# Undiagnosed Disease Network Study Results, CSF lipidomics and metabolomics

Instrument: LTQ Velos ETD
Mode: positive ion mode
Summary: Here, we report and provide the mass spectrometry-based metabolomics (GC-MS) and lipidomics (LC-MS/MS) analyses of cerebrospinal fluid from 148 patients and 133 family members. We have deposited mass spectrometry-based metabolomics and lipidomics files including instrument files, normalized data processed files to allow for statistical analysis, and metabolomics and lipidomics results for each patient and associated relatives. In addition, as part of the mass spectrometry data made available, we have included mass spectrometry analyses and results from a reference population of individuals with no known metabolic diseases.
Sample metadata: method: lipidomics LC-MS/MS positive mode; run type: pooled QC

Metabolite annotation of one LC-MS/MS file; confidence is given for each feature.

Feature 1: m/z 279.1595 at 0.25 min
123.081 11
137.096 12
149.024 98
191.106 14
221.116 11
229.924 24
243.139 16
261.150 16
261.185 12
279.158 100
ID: Composition C16H23O4+; not identified further. Likely class: Benzene and substituted derivatives. (p = 0.99).
Peaks:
  123.081 = C8H11O+
  137.096 = C9H13O+
  149.024 = C8H5O3+
  243.139 = C16H19O2+
  279.158 = C16H23O4+ precursor

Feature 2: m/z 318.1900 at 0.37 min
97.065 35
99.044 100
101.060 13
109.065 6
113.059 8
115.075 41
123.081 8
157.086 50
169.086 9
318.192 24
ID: C15H28NO6+; most likely C15H24O6 as [M+NH4]+. No structure assigned. (p = 0.92).
Peaks:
  97.065 = C6H9O+
  99.044 = C5H7O2+
  101.060 = C5H9O2+
  109.065 = C7H9O+
  113.059 = C6H9O2+
  115.075 = C6H11O2+
  123.081 = C8H11O+
  157.086 = C8H13O3+
  169.086 = C9H13O3+
  318.192 = C15H28NO6+ precursor

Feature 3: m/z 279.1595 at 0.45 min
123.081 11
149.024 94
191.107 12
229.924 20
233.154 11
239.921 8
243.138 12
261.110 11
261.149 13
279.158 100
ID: Composition C16H23O4+; not identified further. (p = 1.00).
Peaks:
  123.081 = C8H11O+
  149.024 = C8H5O3+
  191.107 = C12H15O2+
  233.154 = C15H21O2+
  243.138 = C16H19O2+
  261.149 = C16H21O3+
  279.158 = C16H23O4+ precursor

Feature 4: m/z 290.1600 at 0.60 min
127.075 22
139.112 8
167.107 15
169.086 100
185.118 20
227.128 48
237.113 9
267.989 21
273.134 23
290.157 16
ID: Composition C13H24NO6+; not identified further. (p = 0.99).
Peaks:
  127.075 = C7H11O2+
  139.112 = C9H15O+
  167.107 = C10H15O2+
  169.086 = C9H13O3+
  185.118 = C10H17O3+
  227.128 = C12H19O4+
  237.113 = C13H17O4+
  273.134 = C13H21O6+
  290.157 = C13H24NO6+ precursor

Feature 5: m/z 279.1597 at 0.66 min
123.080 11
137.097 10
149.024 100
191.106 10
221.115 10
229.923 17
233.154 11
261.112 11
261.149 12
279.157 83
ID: C16H23O4+; most likely C16H22O4 as [M+H]+. No structure assigned. (p = 0.84).
Ranked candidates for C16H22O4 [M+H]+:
  7% Dibutyl phthalate, CCCCOC(=O)c1ccccc1C(=O)OCCCC
  3% Diisobutyl phthalate, CC(C)COC(=O)c1ccccc1C(=O)OCC(C)C
  90% something else
Peaks:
  123.080 = C8H11O+
  137.097 = C9H13O+
  149.024 = C8H5O3+
  233.154 = C15H21O2+
  261.149 = C16H21O3+
  279.157 = C16H23O4+ precursor

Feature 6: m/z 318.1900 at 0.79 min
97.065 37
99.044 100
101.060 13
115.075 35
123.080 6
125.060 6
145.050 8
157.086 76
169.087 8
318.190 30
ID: C15H28NO6+; most likely C15H24O6 as [M+NH4]+. No structure assigned. (p = 0.93).
Peaks:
  97.065 = C6H9O+
  99.044 = C5H7O2+
  101.060 = C5H9O2+
  115.075 = C6H11O2+
  123.080 = C8H11O+
  125.060 = C7H9O2+
  145.050 = C6H9O4+
  157.086 = C8H13O3+
  169.087 = C9H13O3+
  318.190 = C15H28NO6+ precursor

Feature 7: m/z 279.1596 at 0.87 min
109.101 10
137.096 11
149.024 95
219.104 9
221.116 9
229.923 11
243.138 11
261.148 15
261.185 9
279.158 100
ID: Composition C16H23O4+; not identified further. (p = 1.00).
Ranked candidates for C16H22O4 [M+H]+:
  7% Dibutyl phthalate, CCCCOC(=O)c1ccccc1C(=O)OCCCC
  3% Diisobutyl phthalate, CC(C)COC(=O)c1ccccc1C(=O)OCC(C)C
  90% something else
Peaks:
  109.101 = C8H13+
  137.096 = C9H13O+
  149.024 = C8H5O3+
  243.138 = C16H19O2+
  261.148 = C16H21O3+
  279.158 = C16H23O4+ precursor

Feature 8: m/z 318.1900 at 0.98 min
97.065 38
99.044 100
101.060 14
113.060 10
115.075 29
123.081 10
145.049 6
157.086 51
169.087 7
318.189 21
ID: C15H28NO6+; most likely C15H24O6 as [M+NH4]+. No structure assigned. (p = 0.93).
Peaks:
  97.065 = C6H9O+
  99.044 = C5H7O2+
  101.060 = C5H9O2+
  113.060 = C6H9O2+
  115.075 = C6H11O2+
  123.081 = C8H11O+
  145.049 = C6H9O4+
  157.086 = C8H13O3+
  169.087 = C9H13O3+
  318.189 = C15H28NO6+ precursor

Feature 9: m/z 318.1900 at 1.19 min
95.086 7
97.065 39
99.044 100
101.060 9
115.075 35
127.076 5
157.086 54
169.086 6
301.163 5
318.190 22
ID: C15H28NO6+; most likely C15H24O6 as [M+NH4]+. No structure assigned. (p = 0.92).
Peaks:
  95.086 = C7H11+
  97.065 = C6H9O+
  99.044 = C5H7O2+
  101.060 = C5H9O2+
  115.075 = C6H11O2+
  127.076 = C7H11O2+
  157.086 = C8H13O3+
  169.086 = C9H13O3+
  318.190 = C15H28NO6+ precursor

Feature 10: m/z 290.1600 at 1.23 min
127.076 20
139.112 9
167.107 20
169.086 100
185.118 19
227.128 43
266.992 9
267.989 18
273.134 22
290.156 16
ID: Composition C13H24NO6+; not identified further. (p = 0.99).
Peaks:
  127.076 = C7H11O2+
  139.112 = C9H15O+
  167.107 = C10H15O2+
  169.086 = C9H13O3+
  185.118 = C10H17O3+
  227.128 = C12H19O4+
  273.134 = C13H21O6+

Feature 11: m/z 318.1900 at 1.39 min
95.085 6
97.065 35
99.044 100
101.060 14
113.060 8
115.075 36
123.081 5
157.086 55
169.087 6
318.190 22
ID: C15H28NO6+; most likely C15H24O6 as [M+NH4]+. No structure assigned. (p = 0.93).
Peaks:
  95.085 = C7H11+
  97.065 = C6H9O+
  99.044 = C5H7O2+
  101.060 = C5H9O2+
  113.060 = C6H9O2+
  115.075 = C6H11O2+
  123.081 = C8H11O+
  157.086 = C8H13O3+
  169.087 = C9H13O3+
  318.190 = C15H28NO6+ precursor

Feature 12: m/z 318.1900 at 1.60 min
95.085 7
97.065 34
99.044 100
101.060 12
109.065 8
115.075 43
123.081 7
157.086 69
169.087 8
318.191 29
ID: C15H28NO6+; most likely C15H24O6 as [M+NH4]+. No structure assigned. (p = 0.93).
Peaks:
  95.085 = C7H11+
  97.065 = C6H9O+
  99.044 = C5H7O2+
  101.060 = C5H9O2+
  109.065 = C7H9O+
  115.075 = C6H11O2+
  123.081 = C8H11O+
  157.086 = C8H13O3+
  169.087 = C9H13O3+
  318.191 = C15H28NO6+ precursor

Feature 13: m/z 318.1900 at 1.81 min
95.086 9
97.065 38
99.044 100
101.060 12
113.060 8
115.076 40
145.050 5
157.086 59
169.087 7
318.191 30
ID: C15H28NO6+; most likely C15H24O6 as [M+NH4]+. No structure assigned. (p = 0.93).
Peaks:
  95.086 = C7H11+
  97.065 = C6H9O+
  99.044 = C5H7O2+
  101.060 = C5H9O2+
  113.060 = C6H9O2+
  115.076 = C6H11O2+
  145.050 = C6H9O4+
  157.086 = C8H13O3+
  318.191 = C15H28NO6+ precursor

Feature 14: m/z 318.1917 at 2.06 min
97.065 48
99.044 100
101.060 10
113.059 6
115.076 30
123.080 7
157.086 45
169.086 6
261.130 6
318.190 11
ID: C15H28NO6+; most likely C15H24O6 as [M+NH4]+. No structure assigned. (p = 0.92).
Peaks:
  97.065 = C6H9O+
  99.044 = C5H7O2+
  101.060 = C5H9O2+
  113.059 = C6H9O2+
  115.076 = C6H11O2+
  123.080 = C8H11O+
  157.086 = C8H13O3+
  169.086 = C9H13O3+
  318.190 = C15H28NO6+ precursor

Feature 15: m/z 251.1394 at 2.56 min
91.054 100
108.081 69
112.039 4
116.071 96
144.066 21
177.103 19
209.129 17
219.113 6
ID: Lacosamide, C13H18N2O3, [M+H]+, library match (level 2). SMILES COCC(NC(C)=O)C(=O)NCc1ccccc1.
Peaks:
  91.054 = C7H7+ benzyl/tropylium
  108.081 = C7H10N+ (*NCc1ccccc1)
  112.039 = C5H6NO2+
  116.071 = C5H10NO2+ (*C(COC)NC(C)=O)
  144.066 = C6H10NO3+ (*C(=O)C(COC)NC(C)=O)
  177.103 = C10H13N2O+
  209.129 = C11H17N2O2+
  219.113 = C12H15N2O2+

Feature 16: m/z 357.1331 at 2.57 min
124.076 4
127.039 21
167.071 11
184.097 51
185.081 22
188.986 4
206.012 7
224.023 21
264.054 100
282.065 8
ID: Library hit: topiramate; C12H21NO8S; [M+NH4]+; CC1(C)OC2COC3(COS(N)(=O)=O)OC(C)(C)OC3C2O1. A positional isomer or stereoisomer could give the same spectrum.
Peaks:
  127.039 = C6H7O3+
  167.071 = C9H11O3+
  184.097 = C9H14NO3+
  185.081 = C9H13O4+
  224.023 = C6H10NO6S+
  264.054 = C9H14NO6S+
  282.065 = C9H16NO7S+

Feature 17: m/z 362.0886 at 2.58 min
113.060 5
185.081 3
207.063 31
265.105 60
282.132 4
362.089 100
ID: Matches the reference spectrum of topiramate. Formula C12H21NO8S, ion [M+Na]+, structure S(N)(=O)(=O)OCC12OCC3OC(C)(C)OC3C1OC(C)(C)O2. A positional isomer or stereoisomer could give the same spectrum.
Peaks:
  113.060 = C6H9O2+
  185.081 = C9H13O4+
  207.063 = C9H12NaO4+
  265.105 = C12H18NaO5+
  282.132 = C12H21NNaO5+
  362.089 = C12H21NNaO8S+ precursor

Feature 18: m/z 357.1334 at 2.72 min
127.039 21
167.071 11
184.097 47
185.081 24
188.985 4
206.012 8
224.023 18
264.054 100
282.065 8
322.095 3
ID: Putatively topiramate (C12H21NO8S, [M+NH4]+): CC1(C)OC2COC3(COS(N)(=O)=O)OC(C)(C)OC3C2O1 Regioisomers cannot be ruled out by MS2.
Peaks:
  127.039 = C6H7O3+
  167.071 = C9H11O3+
  184.097 = C9H14NO3+
  185.081 = C9H13O4+
  224.023 = C6H10NO6S+
  264.054 = C9H14NO6S+
  282.065 = C9H16NO7S+

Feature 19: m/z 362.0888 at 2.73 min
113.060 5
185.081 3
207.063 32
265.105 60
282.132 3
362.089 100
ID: Neutral formula C12H21NO8S ([M+Na]+); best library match topiramate, SMILES CC1(C)OC2COC3(COS(N)(=O)=O)OC(C)(C)OC3C2O1. Isomers are not excluded.
Peaks:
  113.060 = C6H9O2+
  185.081 = C9H13O4+
  207.063 = C9H12NaO4+
  265.105 = C12H18NaO5+
  282.132 = C12H21NNaO5+
  362.089 = C12H21NNaO8S+ precursor

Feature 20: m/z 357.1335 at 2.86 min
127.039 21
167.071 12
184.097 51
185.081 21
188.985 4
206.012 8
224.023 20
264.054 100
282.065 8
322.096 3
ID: Neutral formula C12H21NO8S ([M+NH4]+); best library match topiramate, SMILES CC1(C)OC2COC3(COS(N)(=O)=O)OC(C)(C)OC3C2O1. No standard was run, so an isomer is possible.
Peaks:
  127.039 = C6H7O3+
  167.071 = C9H11O3+
  184.097 = C9H14NO3+
  185.081 = C9H13O4+
  224.023 = C6H10NO6S+
  264.054 = C9H14NO6S+
  282.065 = C9H16NO7S+
  322.096 = C12H20NO7S+

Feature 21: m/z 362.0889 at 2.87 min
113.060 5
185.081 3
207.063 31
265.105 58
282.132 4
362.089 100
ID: Level 2: topiramate | C12H21NO8S | [M+Na]+ | CC1(C)OC2COC3(COS(N)(=O)=O)OC(C)(C)OC3C2O1 Isomers are not excluded.
Peaks:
  113.060 = C6H9O2+
  185.081 = C9H13O4+
  207.063 = C9H12NaO4+
  265.105 = C12H18NaO5+
  282.132 = C12H21NNaO5+
  362.089 = C12H21NNaO8S+ precursor

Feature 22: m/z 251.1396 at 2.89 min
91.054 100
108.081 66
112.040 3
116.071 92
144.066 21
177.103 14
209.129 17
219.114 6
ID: Lacosamide, C13H18N2O3, [M+H]+, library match (level 2). SMILES COCC(NC(C)=O)C(=O)NCc1ccccc1.
Peaks:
  91.054 = C7H7+ benzyl/tropylium
  108.081 = C7H10N+ (*NCc1ccccc1)
  112.040 = C5H6NO2+
  116.071 = C5H10NO2+ (*C(COC)NC(C)=O)
  144.066 = C6H10NO3+ (*C(=O)C(COC)NC(C)=O)
  177.103 = C10H13N2O+
  209.129 = C11H17N2O2+
  219.114 = C12H15N2O2+

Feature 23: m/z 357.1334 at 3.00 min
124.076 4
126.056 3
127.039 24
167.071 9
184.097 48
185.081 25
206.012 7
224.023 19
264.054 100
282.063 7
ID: Neutral formula C12H21NO8S ([M+NH4]+); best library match topiramate, SMILES CC1(C)OC2COC3(COS(N)(=O)=O)OC(C)(C)OC3C2O1. Isomers are not excluded.
Peaks:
  127.039 = C6H7O3+
  167.071 = C9H11O3+
  184.097 = C9H14NO3+
  185.081 = C9H13O4+
  224.023 = C6H10NO6S+
  264.054 = C9H14NO6S+

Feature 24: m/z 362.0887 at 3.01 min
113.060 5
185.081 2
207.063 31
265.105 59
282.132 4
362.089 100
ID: Putatively topiramate (C12H21NO8S, [M+Na]+): CC1(C)OC2COC3(COS(N)(=O)=O)OC(C)(C)OC3C2O1 Isomers are not excluded.
Peaks:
  113.060 = C6H9O2+
  185.081 = C9H13O4+
  207.063 = C9H12NaO4+
  265.105 = C12H18NaO5+
  282.132 = C12H21NNaO5+
  362.089 = C12H21NNaO8S+ precursor

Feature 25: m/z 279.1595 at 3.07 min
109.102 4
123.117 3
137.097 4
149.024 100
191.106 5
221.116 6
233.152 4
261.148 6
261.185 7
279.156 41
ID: C16H23O4+; most likely C16H22O4 as [M+H]+. No structure assigned. (p = 0.92).
Ranked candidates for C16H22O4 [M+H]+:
  10% Dibutyl phthalate, CCCCOC(=O)c1ccccc1C(=O)OCCCC
  4% Octyl hydrogen phthalate, CCCCCCCCOC(=O)c1ccccc1C(=O)O
  4% Diisobutyl phthalate, CC(C)COC(=O)c1ccccc1C(=O)OCC(C)C
  82% something else
Peaks:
  149.024 = C8H5O3+

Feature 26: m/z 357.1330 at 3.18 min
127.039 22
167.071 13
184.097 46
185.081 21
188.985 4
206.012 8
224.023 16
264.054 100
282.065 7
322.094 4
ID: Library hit: topiramate; C12H21NO8S; [M+NH4]+; CC1(C)OC2COC3(COS(N)(=O)=O)OC(C)(C)OC3C2O1. Regioisomers cannot be ruled out by MS2.
Peaks:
  127.039 = C6H7O3+
  167.071 = C9H11O3+
  184.097 = C9H14NO3+
  185.081 = C9H13O4+
  224.023 = C6H10NO6S+
  264.054 = C9H14NO6S+
  282.065 = C9H16NO7S+

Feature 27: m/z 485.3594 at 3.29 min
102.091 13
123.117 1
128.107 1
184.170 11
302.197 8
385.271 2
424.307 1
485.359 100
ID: C26H49N2O6+; most likely C26H48N2O6 as [M+H]+. No structure assigned. (p = 0.99).
Ranked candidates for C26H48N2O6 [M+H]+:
  49% CC1(C)CC(OC(=O)CCC(=O)OC2CC(C)(C)N(CCO)C(C)(C)C2)CC(C)(C)N1CCO
  5% CCON1C(C)(C)CC(OC(=O)CCC(=O)OC2CC(C)(C)N(OCC)C(C)(C)C2)CC1(C)C
  46% something else
Peaks:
  102.091 = C5H12NO+
  123.117 = C9H15+
  128.107 = C7H14NO+
  184.170 = C11H22NO+
  302.197 = C15H28NO5+
  385.271 = C20H37N2O5+
  424.307 = C24H42NO5+
  485.359 = C26H49N2O6+ precursor

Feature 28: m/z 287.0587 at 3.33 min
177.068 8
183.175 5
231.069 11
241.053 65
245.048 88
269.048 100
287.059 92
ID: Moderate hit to Oxazepam, O=C1Nc2ccc(Cl)cc2C(c2ccccc2)=NC1O; C15H11ClN2O2 as [M+H]+. The formula is firmer than the structure.
Peaks:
  231.069 = C13H12ClN2+
  241.053 = C14H10ClN2+
  269.048 = C15H10ClN2O+
  287.059 = C15H12ClN2O2+ precursor

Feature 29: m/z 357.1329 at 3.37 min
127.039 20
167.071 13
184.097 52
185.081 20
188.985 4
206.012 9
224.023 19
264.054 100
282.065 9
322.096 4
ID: Neutral formula C12H21NO8S ([M+NH4]+); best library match topiramate, SMILES CC1(C)OC2COC3(COS(N)(=O)=O)OC(C)(C)OC3C2O1. A positional isomer or stereoisomer could give the same spectrum.
Peaks:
  127.039 = C6H7O3+
  167.071 = C9H11O3+
  184.097 = C9H14NO3+
  185.081 = C9H13O4+
  224.023 = C6H10NO6S+
  264.054 = C9H14NO6S+
  282.065 = C9H16NO7S+
  322.096 = C12H20NO7S+

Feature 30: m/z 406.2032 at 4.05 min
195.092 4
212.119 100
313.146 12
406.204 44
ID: Composition C26H24N5+; not identified further. (p = 0.98).
Peaks:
  195.092 = C13H11N2+
  212.119 = C13H14N3+
  313.146 = C20H17N4+
  406.204 = C26H24N5+ precursor

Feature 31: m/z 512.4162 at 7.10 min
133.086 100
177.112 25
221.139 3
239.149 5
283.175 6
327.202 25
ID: C26H58NO8+; most likely C26H54O8 as [M+NH4]+. No structure assigned. (p = 0.96).
Ranked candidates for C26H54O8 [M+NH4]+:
  38% Dodecylheptaglycol, CCCCCCCCCCCCOCCOCCOCCOCCOCCOCCOCCO
  4% CCCCCCCCCCC(C)OCCOCCOCCOCCOCCOCCOCCO (in silico)
  4% CCCCCCCC(CCCC)OCCOCCOCCOCCOCCOCCOCCO
  54% something else
Peaks:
  133.086 = C6H13O3+
  177.112 = C8H17O4+
  239.149 = C10H23O6+
  283.175 = C12H27O7+
  327.202 = C14H31O8+

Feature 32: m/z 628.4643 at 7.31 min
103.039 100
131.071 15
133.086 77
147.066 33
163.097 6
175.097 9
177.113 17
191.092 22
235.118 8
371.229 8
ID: C31H66NO11+; most likely C31H62O11 as [M+NH4]+. No structure assigned. Likely class: Carboxylic acids and derivatives. (p = 0.96).
Ranked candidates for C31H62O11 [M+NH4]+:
  19% CCCCCCCCCCCCCOCCOCCOCCOCCOCCOCCOCCOCCOCC(=O)O
  81% something else
Peaks:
  103.039 = C4H7O3+
  131.071 = C6H11O3+
  133.086 = C6H13O3+
  147.066 = C6H11O4+
  163.097 = C7H15O4+
  175.097 = C8H15O4+
  177.113 = C8H17O4+
  191.092 = C8H15O5+
  235.118 = C10H19O6+
  371.229 = C16H35O9+

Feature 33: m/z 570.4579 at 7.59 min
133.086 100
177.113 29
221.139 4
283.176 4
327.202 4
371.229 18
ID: C29H64NO9+; most likely C29H60O9 as [M+NH4]+. No structure assigned. (p = 0.92).
Ranked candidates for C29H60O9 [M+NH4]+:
  27% CCCCCCCCCCCC(C)OCCOCCOCCOCCOCCOCCOCCOCCO
  18% CCCCCCCCCCCCCOCCOCCOCCOCCOCCOCCOCCOCCO
  55% something else
Peaks:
  133.086 = C6H13O3+
  177.113 = C8H17O4+
  327.202 = C14H31O8+
  371.229 = C16H35O9+

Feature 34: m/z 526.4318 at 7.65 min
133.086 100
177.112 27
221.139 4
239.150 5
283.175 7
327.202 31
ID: C27H60NO8+; most likely C27H56O8 as [M+NH4]+. No structure assigned. (p = 0.98).
Ranked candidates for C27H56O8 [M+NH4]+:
  17% CCCCCCCCCCCCCOCCOCCOCCOCCOCCOCCOCCO
  9% CCCCCCCCCCCC(C)OCCOCCOCCOCCOCCOCCOCCO (in silico)
  74% something else
Peaks:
  239.150 = C10H23O6+
  283.175 = C12H27O7+
  327.202 = C14H31O8+

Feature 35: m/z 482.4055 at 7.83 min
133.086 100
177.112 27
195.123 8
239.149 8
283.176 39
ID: C25H56NO7+; most likely C25H52O7 as [M+NH4]+. No structure assigned. (p = 0.90).
Ranked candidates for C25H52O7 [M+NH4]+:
  24% CCCCCCCCCCCCCOCCOCCOCCOCCOCCOCCO
  8% CCCCCCCCCCCC(C)OCCOCCOCCOCCOCCOCCO (in silico)
  68% something else
Peaks:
  195.123 = C8H19O5+
  239.149 = C10H23O6+
  283.176 = C12H27O7+

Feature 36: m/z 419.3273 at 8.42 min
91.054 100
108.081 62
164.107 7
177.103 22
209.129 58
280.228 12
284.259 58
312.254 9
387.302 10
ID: C25H43N2O3+; most likely C25H42N2O3 as [M+H]+. No structure assigned. (p = 1.00).
Peaks:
  91.054 = C7H7+
  108.081 = C7H10N+
  164.107 = C10H14NO+
  177.103 = C10H13N2O+
  209.129 = C11H17N2O2+
  280.228 = C17H30NO2+
  284.259 = C17H34NO2+
  312.254 = C18H34NO3+
  387.302 = C24H39N2O2+

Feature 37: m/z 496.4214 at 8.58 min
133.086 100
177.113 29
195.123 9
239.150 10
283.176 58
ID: C26H58NO7+; most likely C26H54O7 as [M+NH4]+. No structure assigned. (p = 0.96).
Ranked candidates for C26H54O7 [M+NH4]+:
  43% 3,6,9,12,15,18-Hexaoxadotriacontan-1-ol, CCCCCCCCCCCCCCOCCOCCOCCOCCOCCOCCO
  7% CCCCCCCCCCCCC(C)OCCOCCOCCOCCOCCOCCO (in silico)
  50% something else
Peaks:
  195.123 = C8H19O5+
  239.150 = C10H23O6+
  283.176 = C12H27O7+

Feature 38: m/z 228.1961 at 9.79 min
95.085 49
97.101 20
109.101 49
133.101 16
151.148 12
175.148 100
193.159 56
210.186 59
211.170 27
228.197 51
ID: Composition C13H26NO2+; not identified further. (p = 1.00).
Peaks:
  95.085 = C7H11+
  97.101 = C7H13+
  109.101 = C8H13+
  133.101 = C10H13+
  151.148 = C11H19+
  175.148 = C13H19+
  193.159 = C13H21O+
  210.186 = C13H24NO+
  211.170 = C13H23O2+
  228.197 = C13H26NO2+ precursor
